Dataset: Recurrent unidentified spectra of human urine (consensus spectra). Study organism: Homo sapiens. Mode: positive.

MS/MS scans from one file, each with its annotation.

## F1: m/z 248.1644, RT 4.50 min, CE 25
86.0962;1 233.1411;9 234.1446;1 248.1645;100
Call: Composition C15H22NO2+; not identified further. (p = 0.96).
Structure candidates for C15H21NO2 [M+H]+, most likely first: 1-butyl-6,7-dimethoxy-3,4-dihydroisoquinoline, CCCCC1=NCCc2cc(OC)c(OC)cc21 (0.10); Naxagolide, CCCN1CCOC2c3cc(O)ccc3CCC21 (0.03); something else (0.87)

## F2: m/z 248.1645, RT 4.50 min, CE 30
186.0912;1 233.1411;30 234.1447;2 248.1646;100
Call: Composition C15H22NO2+; not identified further. (p = 0.96).
Structure candidates for C15H21NO2 [M+H]+, most likely first: 1-butyl-6,7-dimethoxy-3,4-dihydroisoquinoline, CCCCC1=NCCc2cc(OC)c(OC)cc21 (0.10); Naxagolide, CCCN1CCOC2c3cc(O)ccc3CCC21 (0.03); something else (0.87)

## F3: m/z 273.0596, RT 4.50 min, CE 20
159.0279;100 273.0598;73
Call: C10H10N4NaO4+; most likely C10H10N4O4 as [M+Na]+. No structure assigned. (p = 0.96).
Structure candidates for C10H10N4O4 [M+Na]+, most likely first: O=c1[nH]cnc2c1ncn2C1OC(CO)=CC1O (0.12); O=c1[nH]cnc2c1ncn2C1OC(CO)C2OC21 (0.08); 3-hydroxy-5-(6-oxo-1H-purin-9-yl)oxolane-2-carbaldehyde, O=CC1OC(n2cnc3c(O)ncnc32)CC1O (in silico) (0.04); something else (0.76)

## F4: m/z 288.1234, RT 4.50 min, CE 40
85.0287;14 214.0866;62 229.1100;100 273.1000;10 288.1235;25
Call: Assigned ions: 214.0866 C13H12NO2+, 85.0287 C4H5O2+. Composition C16H18NO4+; not identified further. (p = 1.00)

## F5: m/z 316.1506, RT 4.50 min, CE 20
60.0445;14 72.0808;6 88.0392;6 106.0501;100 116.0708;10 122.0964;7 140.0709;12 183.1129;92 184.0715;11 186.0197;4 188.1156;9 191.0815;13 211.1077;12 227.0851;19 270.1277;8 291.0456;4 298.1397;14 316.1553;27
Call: Main product ions: 183.1129 C9H15N2O2+, 106.0501 C3H8NO3+. C13H22N3O6+; most likely C13H21N3O6 as [M+H]+. No structure assigned. (p = 0.83)

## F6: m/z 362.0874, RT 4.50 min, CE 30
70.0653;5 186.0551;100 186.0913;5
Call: Peaks explained: 186.0913 C12H12NO+, 186.0551 C11H8NO2+, 70.0653 C4H8N+. Tentative composition C17H16NO8+. (p = 0.56)

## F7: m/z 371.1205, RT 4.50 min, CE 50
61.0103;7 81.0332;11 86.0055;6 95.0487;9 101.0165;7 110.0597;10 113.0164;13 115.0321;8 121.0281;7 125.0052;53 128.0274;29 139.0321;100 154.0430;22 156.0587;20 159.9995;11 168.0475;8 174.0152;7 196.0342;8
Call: Fragment formulas: 139.0321 C6H7N2S+, 128.0274 C4H6N3S+, 125.0052 C6H5OS+. C15H23N4O3S2+; most likely C15H22N4O3S2 as [M+H]+. No structure assigned. (p = 0.94)

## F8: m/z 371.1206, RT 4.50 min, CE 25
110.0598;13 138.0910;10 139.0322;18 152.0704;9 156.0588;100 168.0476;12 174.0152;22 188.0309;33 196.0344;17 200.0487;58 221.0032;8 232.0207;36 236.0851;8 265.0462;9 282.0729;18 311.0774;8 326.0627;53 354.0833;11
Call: Assigned ions: 326.0627 C13H16N3O3S2+, 200.0487 C7H10N3O2S+, 156.0588 C6H10N3S+. C15H23N4O3S2+; most likely C15H22N4O3S2 as [M+H]+. No structure assigned. (p = 0.95)

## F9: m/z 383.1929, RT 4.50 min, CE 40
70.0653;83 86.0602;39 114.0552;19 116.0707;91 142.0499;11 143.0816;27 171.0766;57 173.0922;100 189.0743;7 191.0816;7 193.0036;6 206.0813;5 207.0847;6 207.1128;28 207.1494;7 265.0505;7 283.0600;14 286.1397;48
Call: C17H27N4O6+; most likely C17H26N4O6 as [M+H]+. No structure assigned. (p = 0.92).
Structure candidates for C17H26N4O6 [M+H]+, most likely first: O=C(O)C1CCCN1C(=O)CNC(=O)C1CC(O)CN1C(=O)C1CCCN1 (in silico) (0.20); something else (0.80)

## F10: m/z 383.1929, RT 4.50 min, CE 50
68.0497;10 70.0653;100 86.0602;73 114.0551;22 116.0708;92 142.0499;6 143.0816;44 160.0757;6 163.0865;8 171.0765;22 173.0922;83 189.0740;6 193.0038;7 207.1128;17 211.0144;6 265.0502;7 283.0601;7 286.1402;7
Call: C17H27N4O6+; most likely C17H26N4O6 as [M+H]+. No structure assigned. (p = 0.91).
Structure candidates for C17H26N4O6 [M+H]+, most likely first: O=C(O)C1CCCN1C(=O)CNC(=O)C1CC(O)CN1C(=O)C1CCCN1 (in silico) (0.20); something else (0.80)

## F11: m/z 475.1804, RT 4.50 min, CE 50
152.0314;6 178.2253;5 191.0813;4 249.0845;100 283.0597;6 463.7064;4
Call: Main product ions: 249.0845 C10H14N2NaO4+, 191.0813 C10H11N2O2+. Composition C20H28N4NaO8+; not identified further. (p = 0.94)

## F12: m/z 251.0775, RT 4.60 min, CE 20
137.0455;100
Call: Composition C10H11N4O4+; not identified further. (p = 0.98).
Structure candidates, most likely first: Inosine, O=c1nc[nH]c2c1ncn2C1OC(CO)C(O)C1O as [M+H-H2O]+ (0.30); O=c1[nH]cnc2c1ncn2C1OC(CO)=CC1O as [M+H]+ (0.07); something else (0.63)

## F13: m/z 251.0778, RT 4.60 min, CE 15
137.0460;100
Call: C10H11N4O4+; most likely C10H10N4O4 as [M+H]+. No structure assigned. (p = 0.94).
Structure candidates for C10H10N4O4 [M+H]+, most likely first: O=c1[nH]cnc2c1ncn2C1OC(CO)=CC1O (0.07); 3-hydroxy-5-(6-oxo-1H-purin-9-yl)oxolane-2-carbaldehyde, O=CC1OC(n2cnc3c(O)ncnc32)CC1O (in silico) (0.03); something else (0.90)

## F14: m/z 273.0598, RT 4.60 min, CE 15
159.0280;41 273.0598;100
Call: C10H10N4NaO4+; most likely C10H10N4O4 as [M+Na]+. No structure assigned. (p = 0.96).
Structure candidates for C10H10N4O4 [M+Na]+, most likely first: O=c1[nH]cnc2c1ncn2C1OC(CO)=CC1O (0.12); O=c1[nH]cnc2c1ncn2C1OC(CO)C2OC21 (0.08); 3-hydroxy-5-(6-oxo-1H-purin-9-yl)oxolane-2-carbaldehyde, O=CC1OC(n2cnc3c(O)ncnc32)CC1O (in silico) (0.04); something else (0.76)

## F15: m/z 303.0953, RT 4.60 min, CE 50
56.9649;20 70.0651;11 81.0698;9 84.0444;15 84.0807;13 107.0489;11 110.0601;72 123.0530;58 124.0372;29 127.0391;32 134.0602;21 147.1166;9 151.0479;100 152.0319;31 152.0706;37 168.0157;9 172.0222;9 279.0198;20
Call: Fragments: 151.0479 C5H8N2NaO2+, 110.0601 C6H8NO+. C13H16N2NaO5+; most likely C13H16N2O5 as [M+Na]+. No structure assigned. Class: Carboxylic acids and derivatives. (p = 0.97)

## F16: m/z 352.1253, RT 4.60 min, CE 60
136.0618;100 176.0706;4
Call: Fragments: 176.0706 C10H10NO2+, 136.0618 C5H6N5+. C14H18N5O6+; most likely C14H17N5O6 as [M+H]+. No structure assigned. (p = 0.97)

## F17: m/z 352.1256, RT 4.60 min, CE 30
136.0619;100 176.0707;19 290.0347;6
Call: Assigned ions: 176.0707 C10H10NO2+, 136.0619 C5H6N5+. C14H18N5O6+; most likely C14H17N5O6 as [M+H]+. No structure assigned. (p = 0.91).
Structure candidates for C14H17N5O6 [M+H]+, most likely first: O=C(O)CCC(=O)Nc1ncnc2c1ncn2C1CC(O)C(CO)O1 (0.10); something else (0.90)

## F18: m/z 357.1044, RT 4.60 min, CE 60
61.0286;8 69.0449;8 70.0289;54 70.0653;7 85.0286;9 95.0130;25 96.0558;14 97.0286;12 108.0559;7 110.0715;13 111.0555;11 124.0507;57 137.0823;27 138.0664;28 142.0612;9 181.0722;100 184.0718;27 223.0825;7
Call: Fragments: 184.0718 C7H10N3O3+, 181.0722 C7H9N4O2+, 138.0664 C6H8N3O+, 137.0823 C6H9N4+, 124.0507 C5H6N3O+, 70.0289 C3H4NO+. C13H17N4O8+; most likely C13H16N4O8 as [M+H]+. No structure assigned. (p = 0.97)

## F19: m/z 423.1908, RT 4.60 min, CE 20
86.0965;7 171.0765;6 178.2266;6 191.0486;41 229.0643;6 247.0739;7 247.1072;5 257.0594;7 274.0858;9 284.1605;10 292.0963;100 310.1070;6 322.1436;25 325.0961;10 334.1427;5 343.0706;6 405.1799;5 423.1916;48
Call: Peaks explained: 325.0961 C13H17N4O4S+, 322.1436 C12H24N3O5S+, 292.0963 C10H18N3O5S+, 284.1605 C13H22N3O4+. C16H31N4O7S+; most likely C16H30N4O7S as [M+H]+. No structure assigned. (p = 0.98)

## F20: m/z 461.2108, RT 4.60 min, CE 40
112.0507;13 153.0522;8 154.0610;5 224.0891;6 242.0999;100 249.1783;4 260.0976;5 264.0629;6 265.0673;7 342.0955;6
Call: Main product ions: 242.0999 C9H17NNaO5+, 153.0522 C6H10NaO3+. Composition C18H34N2NaO10+; not identified further. (p = 0.97)

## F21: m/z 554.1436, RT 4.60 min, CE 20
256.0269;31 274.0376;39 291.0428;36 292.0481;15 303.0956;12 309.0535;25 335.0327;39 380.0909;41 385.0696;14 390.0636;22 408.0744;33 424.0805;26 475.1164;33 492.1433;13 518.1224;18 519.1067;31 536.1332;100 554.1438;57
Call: C24H21FN7O8+ fits the precursor and fragments; [M+H]+ of C24H20FN7O8. Structure not assigned.

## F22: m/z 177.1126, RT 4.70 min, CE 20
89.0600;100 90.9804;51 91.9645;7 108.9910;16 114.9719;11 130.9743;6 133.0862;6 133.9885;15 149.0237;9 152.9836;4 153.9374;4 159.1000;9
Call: Fragments: 133.0862 C6H13O3+, 89.0600 C4H9O2+. Composition C8H17O4+; not identified further. (p = 1.00)

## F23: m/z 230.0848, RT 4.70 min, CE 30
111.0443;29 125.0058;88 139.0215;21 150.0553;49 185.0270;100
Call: Peaks explained: 185.0270 C8H9O3S+, 150.0553 C8H8NO2+, 125.0058 C6H5OS+, 111.0443 C6H7O2+. Tentative composition C10H16NO3S+. (p = 0.55).
Structure candidates for C10H15NO3S [M+H]+, most likely first: CN(C)Cc1ccc(CSCC(=O)O)o1 (0.32); something else (0.68)

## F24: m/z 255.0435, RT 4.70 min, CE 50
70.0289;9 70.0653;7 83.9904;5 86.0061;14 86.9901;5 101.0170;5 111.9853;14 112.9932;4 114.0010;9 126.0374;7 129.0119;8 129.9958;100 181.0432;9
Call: C10H11N2O4S+; most likely C10H10N2O4S as [M+H]+. No structure assigned. (p = 0.80)

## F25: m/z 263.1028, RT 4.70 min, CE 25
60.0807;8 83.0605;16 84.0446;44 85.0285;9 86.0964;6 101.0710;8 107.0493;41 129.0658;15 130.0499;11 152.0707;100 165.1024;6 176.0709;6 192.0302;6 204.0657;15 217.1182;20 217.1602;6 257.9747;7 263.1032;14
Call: Composition C13H15N2O4+; not identified further. Class: Carboxylic acids and derivatives. (p = 1.00)

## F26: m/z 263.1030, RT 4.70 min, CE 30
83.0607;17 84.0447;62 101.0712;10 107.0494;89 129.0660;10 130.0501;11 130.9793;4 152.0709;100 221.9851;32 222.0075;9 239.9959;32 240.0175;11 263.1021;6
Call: Peaks explained: 152.0709 C8H10NO2+, 107.0494 C7H7O+. Composition C13H15N2O4+; not identified further. Class: Carboxylic acids and derivatives. (p = 1.00)

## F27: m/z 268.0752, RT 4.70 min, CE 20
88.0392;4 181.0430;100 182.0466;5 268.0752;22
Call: Fragment formulas: 181.0430 C8H9N2OS+, 88.0392 C3H6NO2+. Composition C11H14N3O3S+; not identified further. (p = 0.97)

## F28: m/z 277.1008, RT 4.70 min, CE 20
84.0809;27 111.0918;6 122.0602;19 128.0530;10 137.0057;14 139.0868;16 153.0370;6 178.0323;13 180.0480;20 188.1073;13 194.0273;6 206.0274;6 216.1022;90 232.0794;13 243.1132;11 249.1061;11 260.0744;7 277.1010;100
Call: Peaks explained: 216.1022 C13H14NO2+, 180.0480 C9H10NOS+, 139.0868 C7H11N2O+, 137.0057 C7H5OS+, 122.0602 C7H8NO+, 84.0809 C5H10N+. C14H17N2O2S+; most likely C14H16N2O2S as [M+H]+. No structure assigned. (p = 0.82)

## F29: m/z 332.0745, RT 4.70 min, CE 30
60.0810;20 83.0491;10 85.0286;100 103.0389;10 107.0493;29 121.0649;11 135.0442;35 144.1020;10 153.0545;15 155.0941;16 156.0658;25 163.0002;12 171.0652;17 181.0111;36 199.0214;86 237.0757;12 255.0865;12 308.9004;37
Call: C14H15NNaO7+; most likely C14H15NO7 as [M+Na]+. No structure assigned. Class: Organooxygen compounds. (p = 0.97)
